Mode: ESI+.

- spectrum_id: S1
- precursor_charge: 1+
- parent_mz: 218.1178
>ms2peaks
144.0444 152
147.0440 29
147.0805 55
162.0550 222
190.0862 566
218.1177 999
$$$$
Likely formula C13H15NO2 ([M+H]+, ion C13H16NO2+). Confidence 0.89. It comes off at 7.0 min.
Fragment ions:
144.0444 = C9H6NO+
147.0440 = C9H7O2+
147.0805 = C10H11O+
162.0550 = C9H8NO2+
190.0862 = C11H12NO2+
218.1177 = precursor
Possible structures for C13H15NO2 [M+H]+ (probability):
2,4-diethoxyquinoline, CCOc1cc(OCC)c2ccccc2n1: 22%
not listed: 78%

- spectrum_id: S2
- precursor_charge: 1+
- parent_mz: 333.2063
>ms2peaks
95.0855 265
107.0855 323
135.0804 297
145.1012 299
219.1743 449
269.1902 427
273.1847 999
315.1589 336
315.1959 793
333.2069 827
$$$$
Ion formula C20H29O4+; adduct and structure open. Confidence 1.00. It comes off at 7.0 min.
Fragment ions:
95.0855 = C7H11+
107.0855 = C8H11+
135.0804 = C9H11O+
145.1012 = C11H13+
219.1743 = C15H23O+
269.1902 = C19H25O+
273.1847 = C18H25O2+
315.1959 = C20H27O3+
333.2069 = precursor

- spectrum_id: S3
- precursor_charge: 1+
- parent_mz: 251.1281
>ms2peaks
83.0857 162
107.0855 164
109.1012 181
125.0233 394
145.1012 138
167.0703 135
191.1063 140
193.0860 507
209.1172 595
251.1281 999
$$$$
Ion formula C14H19O4+; adduct and structure open. Confidence 1.00. It comes off at 7.0 min.
Fragment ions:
83.0857 = C6H11+
107.0855 = C8H11+
109.1012 = C8H13+
125.0233 = C6H5O3+
145.1012 = C11H13+
167.0703 = C9H11O3+
191.1063 = C12H15O2+
193.0860 = C11H13O3+
209.1172 = C12H17O3+
251.1281 = precursor

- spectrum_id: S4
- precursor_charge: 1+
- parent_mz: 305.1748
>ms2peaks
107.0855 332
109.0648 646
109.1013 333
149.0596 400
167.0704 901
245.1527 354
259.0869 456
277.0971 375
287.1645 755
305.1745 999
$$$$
Ion formula C18H25O4+; adduct and structure open. Confidence 0.99. It comes off at 7.0 min.
Fragment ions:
107.0855 = C8H11+
109.0648 = C7H9O+
109.1013 = C8H13+
149.0596 = C9H9O2+
167.0704 = C9H11O3+
245.1527 = C16H21O2+
287.1645 = C18H23O3+
305.1745 = precursor

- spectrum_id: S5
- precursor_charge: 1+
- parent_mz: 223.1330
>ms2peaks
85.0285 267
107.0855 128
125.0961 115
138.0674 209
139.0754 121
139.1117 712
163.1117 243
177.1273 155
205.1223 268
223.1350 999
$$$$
Ion formula C13H19O3+; adduct and structure open. Confidence 1.00. It comes off at 7.0 min.
Fragment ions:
85.0285 = C4H5O2+
107.0855 = C8H11+
125.0961 = C8H13O+
138.0674 = C8H10O2+•
139.0754 = C8H11O2+
139.1117 = C9H15O+
163.1117 = C11H15O+
177.1273 = C12H17O+
205.1223 = C13H17O2+
223.1350 = precursor

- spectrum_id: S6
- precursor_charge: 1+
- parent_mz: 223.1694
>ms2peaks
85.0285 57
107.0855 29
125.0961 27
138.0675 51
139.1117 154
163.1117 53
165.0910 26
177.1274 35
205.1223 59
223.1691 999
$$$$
Likely formula C14H22O2 ([M+H]+, ion C14H23O2+). Confidence 0.98. It comes off at 7.0 min.
Fragment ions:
85.0285 = C4H5O2+
107.0855 = C8H11+
125.0961 = C8H13O+
138.0675 = C8H10O2+•
139.1117 = C9H15O+
163.1117 = C11H15O+
165.0910 = C10H13O2+
177.1274 = C12H17O+
223.1691 = precursor

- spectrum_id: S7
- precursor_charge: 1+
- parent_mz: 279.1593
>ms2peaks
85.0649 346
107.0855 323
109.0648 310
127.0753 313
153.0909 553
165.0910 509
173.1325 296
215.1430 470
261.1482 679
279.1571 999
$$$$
Unassigned. It comes off at 7.1 min.

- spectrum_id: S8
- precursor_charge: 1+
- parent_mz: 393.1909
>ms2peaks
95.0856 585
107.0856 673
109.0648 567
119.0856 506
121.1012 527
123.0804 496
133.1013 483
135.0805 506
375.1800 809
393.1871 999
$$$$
Not annotated. It comes off at 7.1 min.

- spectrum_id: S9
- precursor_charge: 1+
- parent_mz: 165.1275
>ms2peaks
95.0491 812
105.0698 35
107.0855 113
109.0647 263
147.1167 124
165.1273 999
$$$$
Ion formula C11H17O+; adduct and structure open. Confidence 1.00. It comes off at 7.1 min.
Fragment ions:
95.0491 = C6H7O+
105.0698 = C8H9+
107.0855 = C8H11+
109.0647 = C7H9O+
147.1167 = C11H15+
165.1273 = precursor

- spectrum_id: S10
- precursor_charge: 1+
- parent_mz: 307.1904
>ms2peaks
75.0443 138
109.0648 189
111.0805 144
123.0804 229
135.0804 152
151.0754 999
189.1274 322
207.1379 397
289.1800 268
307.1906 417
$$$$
Ion formula C18H27O4+; adduct and structure open. Confidence 1.00. It comes off at 7.1 min.
Fragment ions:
75.0443 = C3H7O2+
109.0648 = C7H9O+
111.0805 = C7H11O+
123.0804 = C8H11O+
135.0804 = C9H11O+
151.0754 = C9H11O2+
189.1274 = C13H17O+
207.1379 = C13H19O2+
289.1800 = C18H25O3+
307.1906 = precursor

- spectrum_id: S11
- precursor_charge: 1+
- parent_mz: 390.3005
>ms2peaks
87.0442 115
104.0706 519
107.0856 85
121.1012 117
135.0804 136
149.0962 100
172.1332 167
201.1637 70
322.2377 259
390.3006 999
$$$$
Likely formula C24H39NO3 ([M+H]+, ion C24H40NO3+). Confidence 0.75. It comes off at 7.1 min.
Fragment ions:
87.0442 = C4H7O2+
104.0706 = C4H10NO2+
107.0856 = C8H11+
135.0804 = C9H11O+
149.0962 = C10H13O+
172.1332 = C9H18NO2+
201.1637 = C15H21+
322.2377 = C19H32NO3+
390.3006 = precursor

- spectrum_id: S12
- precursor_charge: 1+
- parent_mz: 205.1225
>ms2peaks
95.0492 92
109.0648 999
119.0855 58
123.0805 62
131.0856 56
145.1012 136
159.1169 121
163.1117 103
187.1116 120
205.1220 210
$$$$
Ion formula C13H17O2+; adduct and structure open. Confidence 1.00. It comes off at 7.1 min.
Fragment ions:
95.0492 = C6H7O+
109.0648 = C7H9O+
119.0855 = C9H11+
123.0805 = C8H11O+
131.0856 = C10H11+
145.1012 = C11H13+
159.1169 = C12H15+
163.1117 = C11H15O+
187.1116 = C13H15O+
205.1220 = precursor

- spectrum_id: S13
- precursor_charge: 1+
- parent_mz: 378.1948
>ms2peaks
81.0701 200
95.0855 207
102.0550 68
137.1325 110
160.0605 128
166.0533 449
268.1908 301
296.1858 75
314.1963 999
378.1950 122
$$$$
Likely formula C17H31NO6S ([M+H]+, ion C17H32NO6S+). Likely class: Carboxylic acids and derivatives. Confidence 0.92. It comes off at 7.1 min.
Fragment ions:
81.0701 = C6H9+
95.0855 = C7H11+
102.0550 = C4H8NO2+
137.1325 = C10H17+
160.0605 = C6H10NO4+
166.0533 = C5H12NO3S+
268.1908 = C15H26NO3+
296.1858 = C16H26NO4+
314.1963 = C16H28NO5+
378.1950 = precursor

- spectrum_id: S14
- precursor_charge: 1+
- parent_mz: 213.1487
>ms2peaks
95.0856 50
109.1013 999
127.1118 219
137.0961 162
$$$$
Ion formula C12H21O3+; adduct and structure open. Confidence 1.00. It comes off at 7.1 min.
Fragment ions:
95.0856 = C7H11+
109.1013 = C8H13+
127.1118 = C8H15O+
137.0961 = C9H13O+

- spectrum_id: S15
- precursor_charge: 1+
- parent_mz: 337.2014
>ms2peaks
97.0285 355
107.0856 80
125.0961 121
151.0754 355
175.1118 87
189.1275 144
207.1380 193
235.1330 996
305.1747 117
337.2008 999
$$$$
Ion formula C19H29O5+; adduct and structure open. Confidence 1.00. It comes off at 7.1 min.
Fragment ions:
97.0285 = C5H5O2+
107.0856 = C8H11+
125.0961 = C8H13O+
151.0754 = C9H11O2+
175.1118 = C12H15O+
189.1275 = C13H17O+
207.1380 = C13H19O2+
235.1330 = C14H19O3+
305.1747 = C18H25O4+
337.2008 = precursor

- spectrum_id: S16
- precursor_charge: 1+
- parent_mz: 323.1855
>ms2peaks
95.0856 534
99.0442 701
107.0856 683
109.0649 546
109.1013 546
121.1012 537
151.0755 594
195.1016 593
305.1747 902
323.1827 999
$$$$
No confident match or formula. It comes off at 7.2 min.

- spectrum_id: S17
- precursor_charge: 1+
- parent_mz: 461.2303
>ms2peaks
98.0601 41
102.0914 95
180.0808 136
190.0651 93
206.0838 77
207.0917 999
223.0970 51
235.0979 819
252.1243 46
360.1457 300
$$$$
Likely formula C25H28N6O3 ([M+H]+, ion C25H29N6O3+). Likely class: Benzene and substituted derivatives. Confidence 0.97. It comes off at 7.2 min.
Fragment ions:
98.0601 = C5H8NO+
102.0914 = C5H12NO+
180.0808 = C13H10N+
190.0651 = C14H8N+
207.0917 = C14H11N2+
223.0970 = C13H11N4+
235.0979 = C14H11N4+
252.1243 = C14H14N5+
360.1457 = C20H18N5O2+

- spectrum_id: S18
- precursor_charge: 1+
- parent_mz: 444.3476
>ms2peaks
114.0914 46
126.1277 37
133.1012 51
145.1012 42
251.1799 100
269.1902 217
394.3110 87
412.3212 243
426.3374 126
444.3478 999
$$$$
Ion formula C28H46NO3+; adduct and structure open. Confidence 0.98. It comes off at 7.2 min.
Fragment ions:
114.0914 = C6H12NO+
126.1277 = C8H16N+
133.1012 = C10H13+
145.1012 = C11H13+
269.1902 = C19H25O+
394.3110 = C27H40NO+
412.3212 = C27H42NO2+
426.3374 = C28H44NO2+
444.3478 = precursor

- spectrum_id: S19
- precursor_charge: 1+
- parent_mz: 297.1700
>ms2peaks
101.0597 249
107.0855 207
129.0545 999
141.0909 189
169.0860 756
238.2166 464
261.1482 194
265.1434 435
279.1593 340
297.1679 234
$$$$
Ion formula C16H25O5+; adduct and structure open. Confidence 0.99. It comes off at 7.2 min.
Fragment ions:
101.0597 = C5H9O2+
107.0855 = C8H11+
129.0545 = C6H9O3+
141.0909 = C8H13O2+
169.0860 = C9H13O3+
261.1482 = C16H21O3+
265.1434 = C15H21O4+
279.1593 = C16H23O4+
297.1679 = precursor

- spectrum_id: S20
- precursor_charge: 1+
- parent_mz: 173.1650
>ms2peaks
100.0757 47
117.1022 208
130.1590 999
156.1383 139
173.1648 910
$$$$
Likely formula C9H20N2O ([M+H]+, ion C9H21N2O+). Likely class: Organic carbonic acids and derivatives. Confidence 0.99. It comes off at 7.2 min.
Fragment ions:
100.0757 = C5H10NO+
117.1022 = C5H13N2O+
130.1590 = C8H20N+
156.1383 = C9H18NO+
173.1648 = precursor
Possible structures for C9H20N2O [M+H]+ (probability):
1,1-dibutylurea, CCCCN(CCCC)C(N)=O: 46%
not listed: 54%

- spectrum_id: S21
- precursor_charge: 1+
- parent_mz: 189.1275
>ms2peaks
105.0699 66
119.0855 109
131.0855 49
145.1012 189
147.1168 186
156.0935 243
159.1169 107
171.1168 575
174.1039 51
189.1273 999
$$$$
Ion formula C13H17O+; adduct and structure open. Possibly formed in the source. Confidence 1.00. It comes off at 7.2 min.
Fragment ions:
105.0699 = C8H9+
119.0855 = C9H11+
131.0855 = C10H11+
145.1012 = C11H13+
147.1168 = C11H15+
156.0935 = C12H12+•
159.1169 = C12H15+
171.1168 = C13H15+
189.1273 = precursor

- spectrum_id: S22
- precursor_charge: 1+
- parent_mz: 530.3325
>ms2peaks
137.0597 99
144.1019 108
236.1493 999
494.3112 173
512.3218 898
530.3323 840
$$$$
Ion formula probably C27H48NO9+. Confidence 0.69. It comes off at 7.2 min.
Fragment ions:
137.0597 = C8H9O2+
144.1019 = C7H14NO2+
236.1493 = C10H22NO5+
494.3112 = C27H44NO7+
512.3218 = C27H46NO8+
530.3323 = precursor

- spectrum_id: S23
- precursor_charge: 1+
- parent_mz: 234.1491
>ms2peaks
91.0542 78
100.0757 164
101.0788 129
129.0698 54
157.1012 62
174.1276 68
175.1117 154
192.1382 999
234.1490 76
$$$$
Ion formula C14H20NO2+; adduct and structure open. Confidence 1.00. It comes off at 7.3 min.
Fragment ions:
91.0542 = C7H7+
100.0757 = C5H10NO+
129.0698 = C10H9+
157.1012 = C12H13+
174.1276 = C12H16N+
175.1117 = C12H15O+
192.1382 = C12H18NO+
234.1490 = precursor

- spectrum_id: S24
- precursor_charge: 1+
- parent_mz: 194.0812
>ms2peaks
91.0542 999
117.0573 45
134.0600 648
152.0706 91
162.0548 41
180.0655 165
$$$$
Level 3: related to the [M+H]+ ion of a known compound, O=C(O)CCN1Cc2ccccc2C1=O, with -C (-12.0000 Da). So [M+H]+ of C10H11NO3. The link is tentative. It comes off at 7.3 min.
Fragment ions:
91.0542 = C7H7+
134.0600 = C8H8NO+

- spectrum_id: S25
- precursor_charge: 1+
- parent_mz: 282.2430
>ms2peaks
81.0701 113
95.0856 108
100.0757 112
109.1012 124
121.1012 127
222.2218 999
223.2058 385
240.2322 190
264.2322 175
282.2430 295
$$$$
Ion formula C17H32NO2+; adduct and structure open. Confidence 0.99. It comes off at 7.3 min.
Fragment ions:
81.0701 = C6H9+
95.0856 = C7H11+
100.0757 = C5H10NO+
109.1012 = C8H13+
222.2218 = C15H28N+
223.2058 = C15H27O+
240.2322 = C15H30NO+
264.2322 = C17H30NO+
282.2430 = precursor

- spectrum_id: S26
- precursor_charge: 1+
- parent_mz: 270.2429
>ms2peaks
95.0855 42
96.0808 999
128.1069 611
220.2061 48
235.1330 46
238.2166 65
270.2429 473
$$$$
Ion formula C16H32NO2+; adduct and structure open. Confidence 0.99. It comes off at 7.3 min.
Fragment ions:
95.0855 = C7H11+
96.0808 = C6H10N+
128.1069 = C7H14NO+
220.2061 = C15H26N+
238.2166 = C15H28NO+
270.2429 = precursor

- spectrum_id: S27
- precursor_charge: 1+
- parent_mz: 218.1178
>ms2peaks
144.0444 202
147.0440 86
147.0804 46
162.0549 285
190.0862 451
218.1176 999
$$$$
Ion formula C13H16NO2+; adduct and structure open. Confidence 1.00. It comes off at 7.3 min.
Fragment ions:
144.0444 = C9H6NO+
147.0440 = C9H7O2+
147.0804 = C10H11O+
162.0549 = C9H8NO2+
190.0862 = C11H12NO2+
218.1176 = precursor

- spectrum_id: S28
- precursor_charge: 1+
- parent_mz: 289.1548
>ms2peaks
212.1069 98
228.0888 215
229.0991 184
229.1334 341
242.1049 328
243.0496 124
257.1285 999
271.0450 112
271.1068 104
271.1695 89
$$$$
Likely formula C16H20N2O3 ([M+H]+, ion C16H21N2O3+). Confidence 0.93. It comes off at 7.4 min.
Fragment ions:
212.1069 = C14H14NO+
228.0888 = C13H12N2O2+•
229.1334 = C14H17N2O+
242.1049 = C14H14N2O2+•
257.1285 = C15H17N2O2+

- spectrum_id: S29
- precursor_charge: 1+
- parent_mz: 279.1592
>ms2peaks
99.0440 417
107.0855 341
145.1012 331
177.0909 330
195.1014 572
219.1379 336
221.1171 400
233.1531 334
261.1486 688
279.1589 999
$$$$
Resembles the [M+H-H2O]+ spectrum of artemisinin (CC1CCC2C(C)C(=O)OC3OC4(C)CCC1C32OO4, m/z 265.1434); the precursor differs by +CH2. That gives C16H23O4+. The formula is firmer than the structure. It comes off at 7.4 min.
Fragment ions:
107.0855 = C8H11+
145.1012 = C11H13+
177.0909 = C11H13O2+
219.1379 = C14H19O2+
221.1171 = C13H17O3+
233.1531 = C15H21O2+
261.1486 = C16H21O3+
279.1589 = precursor

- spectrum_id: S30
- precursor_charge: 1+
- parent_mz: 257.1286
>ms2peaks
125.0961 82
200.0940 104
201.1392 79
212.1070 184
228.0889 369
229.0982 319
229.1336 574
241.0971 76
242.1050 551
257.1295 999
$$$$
Ion formula C15H17N2O2+; adduct and structure open. Possibly formed in the source. Confidence 1.00. It comes off at 7.4 min.
Fragment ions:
125.0961 = C8H13O+
200.0940 = C12H12N2O+•
201.1392 = C13H17N2+
212.1070 = C14H14NO+
228.0889 = C13H12N2O2+•
229.1336 = C14H17N2O+
241.0971 = C14H13N2O2+
242.1050 = C14H14N2O2+•
257.1295 = precursor

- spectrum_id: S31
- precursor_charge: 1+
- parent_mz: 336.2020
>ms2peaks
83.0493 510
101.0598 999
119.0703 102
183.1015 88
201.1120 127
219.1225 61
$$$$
Likely formula C15H26O7 ([M+NH4]+, ion C15H30NO7+). Confidence 0.97. It comes off at 7.4 min.
Fragment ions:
83.0493 = C5H7O+
101.0598 = C5H9O2+
119.0703 = C5H11O3+
183.1015 = C10H15O3+
201.1120 = C10H17O4+
219.1225 = C10H19O5+

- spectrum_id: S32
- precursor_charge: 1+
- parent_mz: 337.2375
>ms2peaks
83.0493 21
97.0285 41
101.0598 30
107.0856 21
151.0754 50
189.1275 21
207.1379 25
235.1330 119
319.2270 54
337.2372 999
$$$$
Ion formula C20H33O4+; adduct and structure open. Confidence 0.98. It comes off at 7.4 min.
Fragment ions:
83.0493 = C5H7O+
97.0285 = C5H5O2+
101.0598 = C5H9O2+
107.0856 = C8H11+
151.0754 = C9H11O2+
189.1275 = C13H17O+
207.1379 = C13H19O2+
235.1330 = C14H19O3+
319.2270 = C20H31O3+
337.2372 = precursor

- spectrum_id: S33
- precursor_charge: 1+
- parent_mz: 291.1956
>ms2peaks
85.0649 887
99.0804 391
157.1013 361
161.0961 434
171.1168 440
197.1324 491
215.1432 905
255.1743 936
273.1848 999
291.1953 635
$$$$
Level 3: related to the [M+H]+ ion of androstanedione, CC12CCC3C(CCC4CC(=O)CCC43C)C1CCC2=O, with +O -CH2 (+1.9793 Da). So [M+H]+ of C18H26O3. The link is tentative. It comes off at 7.4 min.
Fragment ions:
99.0804 = C6H11O+
157.1013 = C12H13+
161.0961 = C11H13O+
171.1168 = C13H15+
197.1324 = C15H17+
215.1432 = C15H19O+
255.1743 = C18H23O+
273.1848 = C18H25O2+
291.1953 = precursor

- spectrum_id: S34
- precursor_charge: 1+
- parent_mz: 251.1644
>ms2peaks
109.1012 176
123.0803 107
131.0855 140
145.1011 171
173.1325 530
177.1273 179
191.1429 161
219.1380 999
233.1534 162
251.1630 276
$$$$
Likely formula C15H22O3 ([M+H]+, ion C15H23O3+). Confidence 0.90. It comes off at 7.4 min.
Fragment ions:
109.1012 = C8H13+
123.0803 = C8H11O+
131.0855 = C10H11+
145.1011 = C11H13+
173.1325 = C13H17+
177.1273 = C12H17O+
191.1429 = C13H19O+
219.1380 = C14H19O2+
233.1534 = C15H21O2+
251.1630 = precursor

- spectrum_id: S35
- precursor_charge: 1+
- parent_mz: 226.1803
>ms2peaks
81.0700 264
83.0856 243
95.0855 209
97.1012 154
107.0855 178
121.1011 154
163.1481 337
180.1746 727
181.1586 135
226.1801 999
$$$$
Level 3: related to the [M+H-H2O]+ ion of Brassylic acid, O=C(O)CCCCCCCCCCCC(=O)O, with +HN -O (-0.9840 Da). Ion formula C13H24NO2+. The scaffold is a hypothesis. It comes off at 7.4 min.
Fragment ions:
81.0700 = C6H9+
83.0856 = C6H11+
95.0855 = C7H11+
97.1012 = C7H13+
107.0855 = C8H11+
163.1481 = C12H19+
180.1746 = C12H22N+
181.1586 = C12H21O+
226.1801 = precursor

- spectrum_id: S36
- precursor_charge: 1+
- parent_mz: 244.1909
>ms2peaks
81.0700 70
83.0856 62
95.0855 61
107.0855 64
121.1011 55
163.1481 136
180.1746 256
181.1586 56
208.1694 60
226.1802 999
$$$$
Likely formula C13H25NO3 ([M+H]+, ion C13H26NO3+). Confidence 0.99. It comes off at 7.4 min.
Fragment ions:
81.0700 = C6H9+
83.0856 = C6H11+
95.0855 = C7H11+
107.0855 = C8H11+
163.1481 = C12H19+
180.1746 = C12H22N+
181.1586 = C12H21O+
208.1694 = C13H22NO+
226.1802 = C13H24NO2+
Possible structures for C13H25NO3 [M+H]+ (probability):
13-amino-13-oxotridecanoic acid, NC(=O)CCCCCCCCCCCC(=O)O (in silico): 21%
not listed: 79%

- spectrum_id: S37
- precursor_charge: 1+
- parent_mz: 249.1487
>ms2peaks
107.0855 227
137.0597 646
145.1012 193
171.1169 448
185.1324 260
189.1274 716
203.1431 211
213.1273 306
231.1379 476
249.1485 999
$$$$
Ion formula C15H21O3+; adduct and structure open. Confidence 1.00. It comes off at 7.4 min.
Fragment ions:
107.0855 = C8H11+
137.0597 = C8H9O2+
145.1012 = C11H13+
171.1169 = C13H15+
185.1324 = C14H17+
189.1274 = C13H17O+
203.1431 = C14H19O+
213.1273 = C15H17O+
231.1379 = C15H19O2+
249.1485 = precursor

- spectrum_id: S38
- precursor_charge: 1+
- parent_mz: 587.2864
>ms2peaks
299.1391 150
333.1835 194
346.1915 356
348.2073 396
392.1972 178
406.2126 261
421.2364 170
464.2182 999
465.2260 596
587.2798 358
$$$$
Likely formula C33H38N4O6 ([M+H]+, ion C33H39N4O6+). Confidence 0.98. It comes off at 7.4 min.
Fragment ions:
299.1391 = C17H19N2O3+
333.1835 = C21H23N3O+•
346.1915 = C22H24N3O+
348.2073 = C22H26N3O+
392.1972 = C23H26N3O3+
406.2126 = C24H28N3O3+
421.2364 = C27H33O4+
464.2182 = C26H30N3O5+
465.2260 = C28H33O6+
587.2798 = precursor
Possible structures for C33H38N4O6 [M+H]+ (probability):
C=CC1=C(C)C(Cc2[nH]c(C=c3[nH]c(=CC4=NC(=O)C(C)C4=CC)c(C)c3CCC(=O)O)c(CCC(=O)O)c2C)NC1=O: 46%
not listed: 54%

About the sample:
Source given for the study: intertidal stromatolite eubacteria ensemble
Instrument: Q Exactive
Preparation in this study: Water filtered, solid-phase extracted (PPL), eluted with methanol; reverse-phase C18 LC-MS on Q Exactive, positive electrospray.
Material: pool water (dissolved organic matter)
Method: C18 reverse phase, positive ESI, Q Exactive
Setting: stromatolite barrage pool
Site: S10
Project: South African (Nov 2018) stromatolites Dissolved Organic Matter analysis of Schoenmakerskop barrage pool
